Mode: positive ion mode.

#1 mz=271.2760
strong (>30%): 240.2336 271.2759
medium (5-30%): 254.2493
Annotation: C16H35N2O+; most likely C16H34N2O as [M+H]+. No structure assigned. (p = 0.99). It comes off at 6.0 min.
Ranked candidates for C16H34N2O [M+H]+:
N-(3-aminopropyl)-N-methyldodecanamide, CCCCCCCCCCCC(=O)N(C)CCCN: 19%
N-[3-(methylamino)propyl]dodecanamide, CCCCCCCCCCCC(=O)NCCCNC: 7%
not listed: 74%
Annotated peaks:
240.2336 C15H30NO+ loss of CH5N
254.2493 C16H32NO+ loss of NH3
271.2759 C16H35N2O+ precursor

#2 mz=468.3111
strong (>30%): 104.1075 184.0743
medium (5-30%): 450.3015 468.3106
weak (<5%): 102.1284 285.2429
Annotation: Lipid: LPC 14:0 (C22H46NO7P, [M+H]+). It comes off at 6.4 min.
Annotated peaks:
104.1075 C5H14NO+
184.0743 C5H15NO4P+
450.3015 C22H45NO6P+ loss of H2O
468.3106 C22H47NO7P+ precursor

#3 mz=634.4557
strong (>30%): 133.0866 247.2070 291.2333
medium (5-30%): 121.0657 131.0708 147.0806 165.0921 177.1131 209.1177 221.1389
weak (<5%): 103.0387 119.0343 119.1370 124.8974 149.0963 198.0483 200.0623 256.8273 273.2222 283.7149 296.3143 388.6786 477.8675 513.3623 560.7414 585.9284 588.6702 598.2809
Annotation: [M+NH4]+ of C33H60O10: Nonoxynol-9, CCCCCCCCCc1ccc(OCCOCCOCCOCCOCCOCCOCCOCCOCCO)cc1, or an isomer much like it. Likely class: Phenol ethers. (p = 0.98). It comes off at 6.4 min.
Ranked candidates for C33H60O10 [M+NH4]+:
Nonoxynol-9, CCCCCCCCCc1ccc(OCCOCCOCCOCCOCCOCCOCCOCCOCCO)cc1: 37%
CCC(C)CC(C)(CC)c1ccc(OCCOCCOCCOCCOCCOCCOCCOCCOCCO)cc1: 6%
CCC(C)CCC(CC)c1ccc(OCCOCCOCCOCCOCCOCCOCCOCCOCCO)cc1: 5%
CCCCCCC(C)(C)c1ccc(OCCOCCOCCOCCOCCOCCOCCOCCOCCO)cc1: 4%
not listed: 48%
Annotated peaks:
103.0387 C4H7O3+
121.0657 C8H9O+
131.0708 C6H11O3+
133.0866 C6H13O3+
147.0806 C10H11O+
149.0963 C10H13O+
165.0921 C10H13O2+
177.1131 C8H17O4+
209.1177 C12H17O3+
221.1389 C10H21O5+
247.2070 C17H27O+
291.2333 C19H31O2+

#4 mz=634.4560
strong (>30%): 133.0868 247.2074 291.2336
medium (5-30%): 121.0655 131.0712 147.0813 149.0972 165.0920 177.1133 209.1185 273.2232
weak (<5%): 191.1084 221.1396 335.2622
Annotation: [M+NH4]+ of C33H60O10: Nonoxynol-9, CCCCCCCCCc1ccc(OCCOCCOCCOCCOCCOCCOCCOCCOCCO)cc1, or an isomer much like it. Likely class: Phenol ethers. (p = 1.00). It comes off at 6.6 min.
Ranked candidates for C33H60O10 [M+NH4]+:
Nonoxynol-9, CCCCCCCCCc1ccc(OCCOCCOCCOCCOCCOCCOCCOCCOCCO)cc1: 38%
CCC(C)CC(C)(CC)c1ccc(OCCOCCOCCOCCOCCOCCOCCOCCOCCO)cc1: 6%
CCC(C)CCC(CC)c1ccc(OCCOCCOCCOCCOCCOCCOCCOCCOCCO)cc1: 5%
CCCCCCC(C)(C)c1ccc(OCCOCCOCCOCCOCCOCCOCCOCCOCCO)cc1: 4%
not listed: 47%
Annotated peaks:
121.0655 C8H9O+
131.0712 C6H11O3+
133.0868 C6H13O3+
147.0813 C10H11O+
149.0972 C10H13O+
165.0920 C10H13O2+
177.1133 C8H17O4+
191.1084 C12H15O2+
209.1185 C12H17O3+
247.2074 C17H27O+
273.2232 C19H29O+
291.2336 C19H31O2+

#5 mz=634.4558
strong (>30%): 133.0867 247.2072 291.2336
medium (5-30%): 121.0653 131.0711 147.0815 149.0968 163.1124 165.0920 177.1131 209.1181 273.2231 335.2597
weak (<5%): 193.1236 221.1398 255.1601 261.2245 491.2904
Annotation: [M+NH4]+ of C33H60O10: Nonoxynol-9, CCCCCCCCCc1ccc(OCCOCCOCCOCCOCCOCCOCCOCCOCCO)cc1, or an isomer much like it. Likely class: Phenol ethers. (p = 1.00). It comes off at 6.8 min.
Ranked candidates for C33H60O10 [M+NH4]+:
Nonoxynol-9, CCCCCCCCCc1ccc(OCCOCCOCCOCCOCCOCCOCCOCCOCCO)cc1: 38%
CCC(C)CC(C)(CC)c1ccc(OCCOCCOCCOCCOCCOCCOCCOCCOCCO)cc1: 6%
CCC(C)CCC(CC)c1ccc(OCCOCCOCCOCCOCCOCCOCCOCCOCCO)cc1: 5%
CCCCCCC(C)(C)c1ccc(OCCOCCOCCOCCOCCOCCOCCOCCOCCO)cc1: 4%
not listed: 47%
Annotated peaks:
121.0653 C8H9O+
131.0711 C6H11O3+
133.0867 C6H13O3+
147.0815 C10H11O+
149.0968 C10H13O+
163.1124 C11H15O+
165.0920 C10H13O2+
177.1131 C8H17O4+
209.1181 C12H17O3+
221.1398 C10H21O5+
247.2072 C17H27O+
273.2231 C19H29O+
291.2336 C19H31O2+
335.2597 C21H35O3+

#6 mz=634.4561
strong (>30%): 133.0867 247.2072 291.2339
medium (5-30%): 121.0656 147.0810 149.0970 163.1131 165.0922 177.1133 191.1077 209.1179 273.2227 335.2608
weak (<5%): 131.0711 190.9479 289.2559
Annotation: [M+NH4]+ of C33H60O10: Nonoxynol-9, CCCCCCCCCc1ccc(OCCOCCOCCOCCOCCOCCOCCOCCOCCO)cc1, or an isomer much like it. Likely class: Phenol ethers. (p = 1.00). It comes off at 6.9 min.
Ranked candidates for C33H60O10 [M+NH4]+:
Nonoxynol-9, CCCCCCCCCc1ccc(OCCOCCOCCOCCOCCOCCOCCOCCOCCO)cc1: 38%
CCC(C)CC(C)(CC)c1ccc(OCCOCCOCCOCCOCCOCCOCCOCCOCCO)cc1: 6%
CCC(C)CCC(CC)c1ccc(OCCOCCOCCOCCOCCOCCOCCOCCOCCO)cc1: 5%
CCCCCCC(C)(C)c1ccc(OCCOCCOCCOCCOCCOCCOCCOCCOCCO)cc1: 4%
not listed: 47%
Annotated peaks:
121.0656 C8H9O+
131.0711 C6H11O3+
133.0867 C6H13O3+
147.0810 C10H11O+
149.0970 C10H13O+
163.1131 C11H15O+
165.0922 C10H13O2+
177.1133 C8H17O4+
191.1077 C12H15O2+
209.1179 C12H17O3+
247.2072 C17H27O+
273.2227 C19H29O+
291.2339 C19H31O2+
335.2608 C21H35O3+

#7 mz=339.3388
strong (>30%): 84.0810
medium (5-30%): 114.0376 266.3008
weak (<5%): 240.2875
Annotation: The ion is C21H43N2O+. (p = 0.90). It comes off at 7.0 min.
Annotated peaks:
84.0810 C5H10N+

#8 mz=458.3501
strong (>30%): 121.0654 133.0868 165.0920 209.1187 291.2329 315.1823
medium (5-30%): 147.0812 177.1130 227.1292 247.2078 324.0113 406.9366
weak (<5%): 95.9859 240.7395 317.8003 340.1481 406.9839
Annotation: C25H48NO6+; most likely C25H44O6 as [M+NH4]+. No structure assigned. Likely class: Benzene and substituted derivatives. (p = 0.99). It comes off at 7.0 min.
Ranked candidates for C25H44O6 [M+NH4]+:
CCCCCCC(C)(C)c1ccc(OCCOCCOCCOCCOCCO)cc1: 43%
CCCCCCCCCc1ccc(OCCOCCOCCOCCOCCO)cc1: 11%
CCCCCC(C)(CC)c1ccc(OCCOCCOCCOCCOCCO)cc1: 4%
CCC(C)CCC(CC)c1ccc(OCCOCCOCCOCCOCCO)cc1: 4%
not listed: 38%
Annotated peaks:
121.0654 C8H9O+
147.0812 C10H11O+
165.0920 C10H13O2+
209.1187 C12H17O3+
227.1292 C12H19O4+
247.2078 C17H27O+
315.1823 C16H27O6+ loss of C9H21N

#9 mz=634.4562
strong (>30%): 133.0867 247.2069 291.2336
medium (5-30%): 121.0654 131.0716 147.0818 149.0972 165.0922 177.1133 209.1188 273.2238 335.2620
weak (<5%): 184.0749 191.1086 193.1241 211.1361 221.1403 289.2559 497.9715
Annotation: [M+NH4]+ of C33H60O10: Nonoxynol-9, CCCCCCCCCc1ccc(OCCOCCOCCOCCOCCOCCOCCOCCOCCO)cc1, or an isomer much like it. Likely class: Phenol ethers. (p = 1.00). It comes off at 7.1 min.
Ranked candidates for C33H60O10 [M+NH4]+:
Nonoxynol-9, CCCCCCCCCc1ccc(OCCOCCOCCOCCOCCOCCOCCOCCOCCO)cc1: 38%
CCC(C)CC(C)(CC)c1ccc(OCCOCCOCCOCCOCCOCCOCCOCCOCCO)cc1: 6%
CCC(C)CCC(CC)c1ccc(OCCOCCOCCOCCOCCOCCOCCOCCOCCO)cc1: 5%
CCCCCCC(C)(C)c1ccc(OCCOCCOCCOCCOCCOCCOCCOCCOCCO)cc1: 4%
not listed: 47%
Annotated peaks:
121.0654 C8H9O+
131.0716 C6H11O3+
133.0867 C6H13O3+
147.0818 C10H11O+
149.0972 C10H13O+
165.0922 C10H13O2+
177.1133 C8H17O4+
191.1086 C12H15O2+
209.1188 C12H17O3+
221.1403 C10H21O5+
247.2069 C17H27O+
273.2238 C19H29O+
291.2336 C19H31O2+

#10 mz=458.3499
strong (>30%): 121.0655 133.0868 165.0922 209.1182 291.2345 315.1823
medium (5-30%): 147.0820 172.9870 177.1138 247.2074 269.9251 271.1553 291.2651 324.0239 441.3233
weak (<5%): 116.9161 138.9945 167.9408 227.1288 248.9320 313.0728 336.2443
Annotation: C25H48NO6+; most likely C25H44O6 as [M+NH4]+. No structure assigned. Likely class: Benzene and substituted derivatives. (p = 0.99). It comes off at 7.1 min.
Ranked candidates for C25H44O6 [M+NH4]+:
CCCCCCC(C)(C)c1ccc(OCCOCCOCCOCCOCCO)cc1: 43%
CCCCCCCCCc1ccc(OCCOCCOCCOCCOCCO)cc1: 11%
CCCCCC(C)(CC)c1ccc(OCCOCCOCCOCCOCCO)cc1: 4%
CCC(C)CCC(CC)c1ccc(OCCOCCOCCOCCOCCO)cc1: 4%
not listed: 38%
Annotated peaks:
121.0655 C8H9O+
147.0820 C10H11O+
165.0922 C10H13O2+
209.1182 C12H17O3+
227.1288 C12H19O4+
247.2074 C17H27O+
271.1553 C14H23O5+ loss of C11H25NO
315.1823 C16H27O6+ loss of C9H21N
441.3233 C25H45O6+ loss of NH3

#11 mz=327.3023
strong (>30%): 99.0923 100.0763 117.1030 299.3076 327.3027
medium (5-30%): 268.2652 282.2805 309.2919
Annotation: C19H39N2O2+; most likely C19H38N2O2 as [M+H]+. No structure assigned. (p = 0.95). It comes off at 7.3 min.
Ranked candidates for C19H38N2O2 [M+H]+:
CCCCCCCCCCCCCC(=O)NCCCCNC=O (in silico): 7%
CCCCCCCCCCCCCC(=O)NCCCNC(C)=O (in silico): 3%
CCCCCCCCCCCCCC(=O)NCCCN(C)C=O (in silico): 3%
not listed: 87%
Annotated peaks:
99.0923 C5H11N2+
100.0763 C5H10NO+
117.1030 C5H13N2O+
268.2652 C17H34NO+ loss of C2H5NO
282.2805 C18H36NO+ loss of CH3NO
299.3076 C18H39N2O+ loss of CO
309.2919 C19H37N2O+ loss of H2O
327.3027 C19H39N2O2+ precursor

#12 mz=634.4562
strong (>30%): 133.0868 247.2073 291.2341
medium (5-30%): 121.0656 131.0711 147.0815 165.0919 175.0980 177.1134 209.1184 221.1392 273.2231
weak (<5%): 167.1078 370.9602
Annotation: [M+NH4]+ of C33H60O10: Nonoxynol-9, CCCCCCCCCc1ccc(OCCOCCOCCOCCOCCOCCOCCOCCOCCO)cc1, or an isomer much like it. Likely class: Phenol ethers. (p = 1.00). It comes off at 7.4 min.
Ranked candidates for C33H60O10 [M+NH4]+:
Nonoxynol-9, CCCCCCCCCc1ccc(OCCOCCOCCOCCOCCOCCOCCOCCOCCO)cc1: 38%
CCC(C)CC(C)(CC)c1ccc(OCCOCCOCCOCCOCCOCCOCCOCCOCCO)cc1: 6%
CCC(C)CCC(CC)c1ccc(OCCOCCOCCOCCOCCOCCOCCOCCOCCO)cc1: 5%
CCCCCCC(C)(C)c1ccc(OCCOCCOCCOCCOCCOCCOCCOCCOCCO)cc1: 4%
not listed: 47%
Annotated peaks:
121.0656 C8H9O+
131.0711 C6H11O3+
133.0868 C6H13O3+
147.0815 C10H11O+
165.0919 C10H13O2+
175.0980 C8H15O4+
177.1134 C8H17O4+
209.1184 C12H17O3+
221.1392 C10H21O5+
247.2073 C17H27O+
273.2231 C19H29O+
291.2341 C19H31O2+

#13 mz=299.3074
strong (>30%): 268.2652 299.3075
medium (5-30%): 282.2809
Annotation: C18H39N2O+; most likely C18H38N2O as [M+H]+. No structure assigned. (p = 1.00). It comes off at 7.4 min.
Ranked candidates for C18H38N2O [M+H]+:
N-[3-(methylamino)propyl]tetradecanamide, CCCCCCCCCCCCCC(=O)NCCCNC: 44%
not listed: 56%
Annotated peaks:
268.2652 C17H34NO+ loss of CH5N
282.2809 C18H36NO+ loss of NH3
299.3075 C18H39N2O+ precursor

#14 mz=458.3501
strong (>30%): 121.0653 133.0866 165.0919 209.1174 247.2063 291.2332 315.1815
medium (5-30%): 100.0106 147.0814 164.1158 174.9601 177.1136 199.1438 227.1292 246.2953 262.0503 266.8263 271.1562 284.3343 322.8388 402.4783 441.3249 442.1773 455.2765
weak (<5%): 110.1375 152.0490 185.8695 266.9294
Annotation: C25H48NO6+; most likely C25H44O6 as [M+NH4]+. No structure assigned. Likely class: Benzene and substituted derivatives. (p = 0.99). It comes off at 7.5 min.
Ranked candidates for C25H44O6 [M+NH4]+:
CCCCCCC(C)(C)c1ccc(OCCOCCOCCOCCOCCO)cc1: 43%
CCCCCCCCCc1ccc(OCCOCCOCCOCCOCCO)cc1: 11%
CCCCCC(C)(CC)c1ccc(OCCOCCOCCOCCOCCO)cc1: 4%
CCC(C)CCC(CC)c1ccc(OCCOCCOCCOCCOCCO)cc1: 4%
not listed: 38%
Annotated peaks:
121.0653 C8H9O+
147.0814 C10H11O+
165.0919 C10H13O2+
209.1174 C12H17O3+
227.1292 C12H19O4+
247.2063 C17H27O+
271.1562 C14H23O5+ loss of C11H25NO
315.1815 C16H27O6+ loss of C9H21N
441.3249 C25H45O6+ loss of NH3

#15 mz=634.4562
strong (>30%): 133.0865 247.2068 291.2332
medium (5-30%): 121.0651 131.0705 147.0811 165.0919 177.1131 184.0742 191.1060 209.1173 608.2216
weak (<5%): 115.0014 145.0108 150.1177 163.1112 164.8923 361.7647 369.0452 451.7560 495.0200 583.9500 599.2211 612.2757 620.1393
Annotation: [M+NH4]+ of C33H60O10: Nonoxynol-9, CCCCCCCCCc1ccc(OCCOCCOCCOCCOCCOCCOCCOCCOCCO)cc1, or an isomer much like it. Likely class: Phenol ethers. (p = 0.98). It comes off at 7.5 min.
Ranked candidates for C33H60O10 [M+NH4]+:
Nonoxynol-9, CCCCCCCCCc1ccc(OCCOCCOCCOCCOCCOCCOCCOCCOCCO)cc1: 37%
CCC(C)CC(C)(CC)c1ccc(OCCOCCOCCOCCOCCOCCOCCOCCOCCO)cc1: 6%
CCC(C)CCC(CC)c1ccc(OCCOCCOCCOCCOCCOCCOCCOCCOCCO)cc1: 5%
CCCCCCC(C)(C)c1ccc(OCCOCCOCCOCCOCCOCCOCCOCCOCCO)cc1: 4%
not listed: 48%
Annotated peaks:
121.0651 C8H9O+
131.0705 C6H11O3+
133.0865 C6H13O3+
147.0811 C10H11O+
165.0919 C10H13O2+
177.1131 C8H17O4+
247.2068 C17H27O+
291.2332 C19H31O2+

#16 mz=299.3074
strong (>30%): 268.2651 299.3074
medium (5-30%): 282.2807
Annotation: C18H39N2O+; most likely C18H38N2O as [M+H]+. No structure assigned. (p = 1.00). It comes off at 7.6 min.
Ranked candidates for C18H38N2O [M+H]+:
N-[3-(methylamino)propyl]tetradecanamide, CCCCCCCCCCCCCC(=O)NCCCNC: 44%
not listed: 56%
Annotated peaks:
268.2651 C17H34NO+ loss of CH5N
282.2807 C18H36NO+ loss of NH3
299.3074 C18H39N2O+ precursor

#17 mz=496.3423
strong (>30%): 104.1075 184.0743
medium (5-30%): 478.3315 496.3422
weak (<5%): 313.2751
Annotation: Fragments are those of a lysophosphatidylcholine. Mass fits LPC 16:0, C24H50NO7P, as [M+H]+. It comes off at 7.6 min.
Annotated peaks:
104.1075 C5H14NO+
184.0743 C5H15NO4P+
478.3315 C24H49NO6P+ loss of H2O
496.3422 C24H51NO7P+ precursor

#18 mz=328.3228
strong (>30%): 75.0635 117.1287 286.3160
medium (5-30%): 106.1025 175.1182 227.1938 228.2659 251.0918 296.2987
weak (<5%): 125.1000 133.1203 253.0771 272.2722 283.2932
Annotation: The ion is C20H42NO2+. (p = 0.98). It comes off at 7.7 min.
Annotated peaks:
117.1287 C7H17O+

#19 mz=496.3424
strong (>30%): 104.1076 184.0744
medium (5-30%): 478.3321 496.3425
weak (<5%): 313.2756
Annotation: Fragments are those of a lysophosphatidylcholine. Mass fits LPC 16:0, C24H50NO7P, as [M+H]+. It comes off at 7.8 min.
Annotated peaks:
104.1076 C5H14NO+
184.0744 C5H15NO4P+
478.3321 C24H49NO6P+ loss of H2O
496.3425 C24H51NO7P+ precursor

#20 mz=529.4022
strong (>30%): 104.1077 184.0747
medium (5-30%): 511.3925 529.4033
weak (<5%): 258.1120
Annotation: Level 4: C32H53N2O4+. It comes off at 7.8 min.
Annotated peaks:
104.1077 C5H14NO+
184.0747 C9H12O4+•
511.3925 C32H51N2O3+ loss of H2O
529.4033 C32H53N2O4+ precursor

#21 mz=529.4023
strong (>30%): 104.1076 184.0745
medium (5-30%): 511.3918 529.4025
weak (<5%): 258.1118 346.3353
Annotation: The ion is best explained as C32H53N2O4+. It comes off at 8.0 min.
Annotated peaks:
104.1076 C5H14NO+
184.0745 C9H12O4+•
511.3918 C32H51N2O3+ loss of H2O
529.4025 C32H53N2O4+ precursor

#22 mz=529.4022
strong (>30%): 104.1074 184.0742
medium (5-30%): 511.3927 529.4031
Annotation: Level 4: C32H53N2O4+. It comes off at 8.4 min.
Annotated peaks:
104.1074 C5H14NO+
184.0742 C9H12O4+•
511.3927 C32H51N2O3+ loss of H2O
529.4031 C32H53N2O4+ precursor

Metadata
Organism: Homo sapiens
MS platform: LTQ Orbitrap Velos
Study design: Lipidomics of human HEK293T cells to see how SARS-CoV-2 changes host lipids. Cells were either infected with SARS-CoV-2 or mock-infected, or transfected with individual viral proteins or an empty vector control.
Run details: treatment: viral protein NSP1 plasmid; material: cells; strain: HEK293T; time: 48 h
Title: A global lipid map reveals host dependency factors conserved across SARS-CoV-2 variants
